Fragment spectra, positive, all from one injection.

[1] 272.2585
# Strong (>15%)
226.253 [C15H32N+ (CH2O2 lost)]; 227.256
# Weak (<15%)
228.258; 266.964; 223.106; 184.839; 180.089; 251.113; 247.127
Call: The ion is C16H34NO2+. Likely class: Carboxylic acids and derivatives. Retention time: 5.9 min.
Structure candidates for C16H33NO2 [M+H]+, most likely first: 11% 2-(dodecylamino)butanoic acid, CCCCCCCCCCCCNC(CC)C(=O)O; 6% 2-(undecylamino)pentanoic acid, CCCCCCCCCCCNC(CCC)C(=O)O; 4% 2-(decylamino)-3-methylpentanoic acid, CCCCCCCCCCNC(C(=O)O)C(C)CC; 79% none of these

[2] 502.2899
# Strong (>15%)
459.248 [C21H41NaO7P+ (C2H5N lost)]; 339.288; 195.003 [C3H9NaO6P+]; 460.253; 441.239 [C21H39NaO6P+ (C2H7NO lost)]
# Weak (<15%)
379.287; 476.221; 308.949; 475.213; 461.273; 197.998; 340.294; 294.904; 442.242; 457.208; 459.410; 493.242; 413.143; 425.193; 395.287; 349.136; 333.109; 265.249; 275.031; 175.106; 253.046; 288.939; 361.262
Call: Ion C23H46NNaO7P+, likely [M+Na]+ of C23H46NO7P; structure open. Retention time: 6.6 min.

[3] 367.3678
# Strong (>15%)
350.342 [C23H44NO+ (NH3 lost)]; 367.368 [C23H47N2O+ (precursor)]; 351.345
# Weak (<15%)
265.251; 365.133; 247.245; 352.347; 294.280; 243.099
Call: Ion C23H47N2O+, likely [M+H]+ of C23H46N2O; structure open. Retention time: 6.9 min.

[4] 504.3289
# Strong (>15%)
504.328 [C27H47NNaO6+ (precursor)]; 444.306 [C25H43NNaO4+ (C2H4O2 lost)]; 236.126 [C11H19NNaO3+]; 332.182 [C17H27NNaO4+]; 445.309; 254.137 [C11H21NNaO4+]; 392.202 [C19H31NNaO6+]
# Weak (<15%)
249.107; 388.248; 255.140; 218.116; 216.097; 190.121 [C10H17NNaO+]; 247.092; 330.163; 305.169; 502.304; 446.310; 393.206; 208.134 [C12H18NO2+]; 442.289; 237.134; 276.126; 209.115 [C10H18NaO3+]; 172.109 [C10H15NNa+]; 234.114; 209.144; 443.292
Call: Ion C27H47NNaO6+, likely [M+Na]+ of C27H47NO6; structure open. Retention time: 8.4 min.

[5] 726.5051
# Strong (>15%)
563.500; 585.487 [C38H65O4+]; 589.519 [C38H69O4+]; 241.070; 564.504; 586.481 [C37H64NO4+]; 684.468 [C38H69O8P+•]; 587.487; 683.472; 379.222; 223.059 [C11H11O5+]
# Weak (<15%)
565.504; 239.242; 663.488; 284.806; 726.513 [C40H73NO8P+ (precursor)]; 491.340; 604.486 [C37H67NO3P+]; 247.239; 338.174 [C21H24NO3+]; 537.485 [C34H65O4+]; 222.075 [C11H12NO4+]; 588.560; 551.513; 401.206 [C20H34O6P+]; 291.191; 233.119; 438.332 [C22H49NO5P+]
Call: [M+H]+ of PE 35:4, C40H72NO8P (rule-based lipid annotation). Retention time: 9.6 min.

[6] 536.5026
# Strong (>15%)
252.269 [C17H34N+]; 226.253 [C15H32N+]; 298.274 [C18H36NO2+]; 253.271
# Weak (<15%)
227.256; 272.259 [C16H34NO2+]; 299.278
Call: The ion is C34H66NO3+. Retention time: 10.9 min.
Structure candidates for C34H65NO3 [M+H]+, most likely first: 28% 2-(hexadecanoylamino)octadec-4-enoic acid, CCCCCCCCCCCCCC=CCC(NC(=O)CCCCCCCCCCCCCCC)C(=O)O; 4% N-[(1E,3E)-1,2-dihydroxyoctadeca-1,3-dienyl]hexadecanamide, CCCCCCCCCCCCCCC=CC(O)=C(O)NC(=O)CCCCCCCCCCCCCCC; 3% CCCCCCCCC=CCCCCCCCC(=O)NC(CCCCCCCCCCCCCC)C(=O)O (in silico); 65% none of these

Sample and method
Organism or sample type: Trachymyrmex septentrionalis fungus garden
Mass spectrometer: maXis
Method: C18 reversed phase, ESI, maXis Q-TOF
Extract: dichloromethane/methanol
Material: fungus garden
Data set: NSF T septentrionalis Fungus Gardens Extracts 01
